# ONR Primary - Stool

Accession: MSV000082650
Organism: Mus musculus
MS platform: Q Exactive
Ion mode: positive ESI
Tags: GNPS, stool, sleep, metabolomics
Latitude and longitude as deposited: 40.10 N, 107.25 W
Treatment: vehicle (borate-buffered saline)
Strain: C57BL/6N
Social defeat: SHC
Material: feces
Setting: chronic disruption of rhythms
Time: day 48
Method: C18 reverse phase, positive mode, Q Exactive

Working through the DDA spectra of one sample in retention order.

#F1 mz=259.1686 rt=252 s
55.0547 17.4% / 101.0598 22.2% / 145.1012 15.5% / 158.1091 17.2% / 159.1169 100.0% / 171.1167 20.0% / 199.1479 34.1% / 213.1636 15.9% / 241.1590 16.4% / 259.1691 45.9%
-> The ion is C17H23O2+. (p = 0.99).
Peak assignments: 259.1691: C17H23O2+ precursor; 241.1590: C17H21O+; 213.1636: C16H21+; 199.1479: C15H19+; 171.1167: C13H15+; 159.1169: C12H15+; 158.1091: C12H14+•; 145.1012: C11H13+; 101.0598: C5H9O2+; 55.0547: C4H7+

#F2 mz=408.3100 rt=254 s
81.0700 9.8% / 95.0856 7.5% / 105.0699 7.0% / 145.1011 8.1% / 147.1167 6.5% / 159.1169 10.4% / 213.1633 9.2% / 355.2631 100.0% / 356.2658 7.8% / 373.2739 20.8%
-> The ion is C24H42NO4+. Likely class: Steroids and steroid derivatives. (p = 1.00).
Candidates for C24H38O4 [M+NH4]+, with the chance of each: Apocholic acid, CC(CCC(=O)O)C1CCC2=C3CCC4CC(O)CCC4(C)C3CC(O)C21C: 37%; 7alpha-hydroxy-3-oxo-5beta-cholan-24-oate, CC(CCC(=O)O)C1CCC2C3C(O)CC4CC(=O)CCC4(C)C3CCC12C: 7%; something else: 56%
Peak assignments: 373.2739: C24H37O3+; 355.2631: C24H35O2+; 213.1633: C16H21+; 159.1169: C12H15+; 147.1167: C11H15+; 145.1011: C11H13+; 105.0699: C8H9+; 95.0856: C7H11+; 81.0700: C6H9+

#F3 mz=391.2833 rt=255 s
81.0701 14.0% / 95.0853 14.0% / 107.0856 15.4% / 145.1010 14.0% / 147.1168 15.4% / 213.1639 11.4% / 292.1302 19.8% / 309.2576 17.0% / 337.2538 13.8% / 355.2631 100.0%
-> The ion is C24H39O4+. Likely class: Steroids and steroid derivatives. (p = 1.00).
Peak assignments: 355.2631: C24H35O2+; 337.2538: C24H33O+; 309.2576: C23H33+; 213.1639: C16H21+; 147.1168: C11H15+; 145.1010: C11H13+; 107.0856: C8H11+; 95.0853: C7H11+; 81.0701: C6H9+

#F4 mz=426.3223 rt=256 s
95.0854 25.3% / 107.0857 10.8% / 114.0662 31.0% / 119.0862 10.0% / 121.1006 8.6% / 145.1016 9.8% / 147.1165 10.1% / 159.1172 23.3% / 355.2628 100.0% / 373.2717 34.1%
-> [M+NH4]+ of C24H40O5: cholic acid, CC(CCC(=O)O)C1CCC2C3C(O)CC4CC(O)CCC4(C)C3CC(O)C12C, or an isomer much like it. Likely class: Steroids and steroid derivatives. (p = 0.93).
Candidates for C24H40O5 [M+NH4]+, with the chance of each: cholic acid, CC(CCC(=O)O)C1CCC2C3C(O)CC4CC(O)CCC4(C)C3CC(O)C12C: 22%; CC(CCC(=O)O)C1C(O)CC2C3C(O)CC4CCCCC4(C)C3CC(O)C21C: 6%; avicholic acid, CC(CCC(=O)O)C1C(O)CC2C3C(O)CC4CC(O)CCC4(C)C3CCC21C: 5%; 1,3,12-Trihydroxycholan-24-oic acid, CC(CCC(=O)O)C1CCC2C3CCC4CC(O)CC(O)C4(C)C3CC(O)C12C: 4%; 3alpha,12alpha,15alpha-Trihydroxy-5beta-cholan-24-oic Acid, CC(CCC(=O)O)C1CC(O)C2C3CCC4CC(O)CCC4(C)C3CC(O)C12C: 3%; something else: 60%
Peak assignments: 355.2628: C24H35O2+; 159.1172: C12H15+; 147.1165: C11H15+; 145.1016: C11H13+; 121.1006: C9H13+; 119.0862: C9H11+; 107.0857: C8H11+; 95.0854: C7H11+

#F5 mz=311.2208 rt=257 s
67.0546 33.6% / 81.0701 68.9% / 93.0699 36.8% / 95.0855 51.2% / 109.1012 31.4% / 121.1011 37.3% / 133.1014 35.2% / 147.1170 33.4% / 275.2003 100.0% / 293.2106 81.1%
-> The ion is C18H31O4+. Likely class: Fatty Acyls. (p = 1.00).
Peak assignments: 293.2106: C18H29O3+; 275.2003: C18H27O2+; 147.1170: C11H15+; 133.1014: C10H13+; 121.1011: C9H13+; 109.1012: C8H13+; 95.0855: C7H11+; 93.0699: C7H9+; 81.0701: C6H9+; 67.0546: C5H7+

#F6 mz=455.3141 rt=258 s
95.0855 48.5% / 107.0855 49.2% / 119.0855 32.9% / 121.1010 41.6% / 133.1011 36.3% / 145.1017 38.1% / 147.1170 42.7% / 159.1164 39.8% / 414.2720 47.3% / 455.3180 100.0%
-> The ion is C29H43O4+. (p = 0.98).
Peak assignments: 455.3180: C29H43O4+ precursor; 159.1164: C12H15+; 147.1170: C11H15+; 145.1017: C11H13+; 133.1011: C10H13+; 121.1010: C9H13+; 119.0855: C9H11+; 107.0855: C8H11+; 95.0855: C7H11+

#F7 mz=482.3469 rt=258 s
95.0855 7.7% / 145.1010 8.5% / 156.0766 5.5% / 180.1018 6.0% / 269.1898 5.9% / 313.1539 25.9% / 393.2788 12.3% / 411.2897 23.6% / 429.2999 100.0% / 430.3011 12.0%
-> Likely formula C27H44O6 ([M+NH4]+, ion C27H48NO6+). Likely class: Steroids and steroid derivatives. (p = 0.92).
Candidates for C27H44O6 [M+NH4]+, with the chance of each: Ecdysone, CC(C(O)CCC(C)(C)O)C1CCC2(O)C3=CC(=O)C4CC(O)C(O)CC4(C)C3CCC12C: 13%; CC(=CCCC(C)C1CCC2C3C(O)C(O)C4CC(O)CCC4(C)C3CC(O)C12C)C(=O)O: 4%; CC(CCCC(C)C1CCC2C3C(CCC12C)C1(C)CCC(O)(O)CC1=CC3(O)O)C(=O)O: 3%; something else: 80%
Peak assignments: 429.2999: C27H41O4+; 411.2897: C27H39O3+; 393.2788: C27H37O2+; 180.1018: C10H14NO2+; 145.1010: C11H13+; 95.0855: C7H11+

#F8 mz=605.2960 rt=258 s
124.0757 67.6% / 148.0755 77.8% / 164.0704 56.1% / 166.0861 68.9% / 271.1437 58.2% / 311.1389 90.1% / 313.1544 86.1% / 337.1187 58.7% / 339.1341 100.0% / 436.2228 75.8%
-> Likely formula C33H40N4O7 ([M+H]+, ion C33H41N4O7+). Likely class: Tetrapyrroles and derivatives. (p = 0.97).
Peak assignments: 436.2228: C25H30N3O4+; 339.1341: C19H19N2O4+; 337.1187: C19H17N2O4+; 313.1544: C18H21N2O3+; 311.1389: C18H19N2O3+; 271.1437: C16H19N2O2+; 166.0861: C9H12NO2+; 164.0704: C9H10NO2+; 148.0755: C9H10NO+; 124.0757: C7H10NO+
